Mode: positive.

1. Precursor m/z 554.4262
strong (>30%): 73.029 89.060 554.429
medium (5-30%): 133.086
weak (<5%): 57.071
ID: Ion C28H60NO9+, likely [M+NH4]+ of C28H56O9; structure open. tR 14.1 min.
Structure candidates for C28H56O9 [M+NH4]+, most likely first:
- CCCCCCCCCCCCCC(=O)OCCOCCOCCOCCOCCOCCOCCO 0.25
- other 0.75

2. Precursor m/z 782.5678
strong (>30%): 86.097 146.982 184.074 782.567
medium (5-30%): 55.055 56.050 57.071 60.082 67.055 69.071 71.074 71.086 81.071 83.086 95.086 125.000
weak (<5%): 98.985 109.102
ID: Peaks explained: 146.982 C2H5NaO4P+, 86.097 C5H12N+. The ion is C42H82NNaO8P+. tR 15.5 min.

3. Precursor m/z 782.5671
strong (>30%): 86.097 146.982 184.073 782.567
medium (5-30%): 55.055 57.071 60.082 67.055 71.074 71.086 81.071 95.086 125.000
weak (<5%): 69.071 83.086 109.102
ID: Peaks explained: 146.982 C2H5NaO4P+, 86.097 C5H12N+, 60.082 C3H10N+, 57.071 C4H9+. The ion is C42H82NNaO8P+. Likely class: Glycerophospholipids. tR 14.3 min.

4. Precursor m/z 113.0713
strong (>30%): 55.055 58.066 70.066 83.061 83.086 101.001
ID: The ion is C5H9N2O+. tR 15.0 min.

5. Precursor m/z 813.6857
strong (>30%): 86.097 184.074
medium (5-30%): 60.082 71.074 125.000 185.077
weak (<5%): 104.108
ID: Peaks explained: 184.074 C5H15NO4P+, 125.000 C2H6O4P+, 86.097 C5H12N+, 60.082 C3H10N+. [M+H]+ of SM 42:2;O2, C47H93N2O6P. tR 15.5 min.

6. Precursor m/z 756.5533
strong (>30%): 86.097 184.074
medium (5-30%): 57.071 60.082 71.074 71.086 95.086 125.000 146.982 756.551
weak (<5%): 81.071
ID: [M+H]+ of PC 34:3, C42H78NO8P. tR 15.5 min.

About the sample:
Sample origin: Mus musculus
Acquired on: Q Exactive
Preparation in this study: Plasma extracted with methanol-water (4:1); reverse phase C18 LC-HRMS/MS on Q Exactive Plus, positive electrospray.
Method: C18 positive, Q Exactive Plus
Strain: C57Bl/6j
Health: healthy
Extract: methanol-water (4:1)
Treatment: control diet
Material: blood plasma
Dataset: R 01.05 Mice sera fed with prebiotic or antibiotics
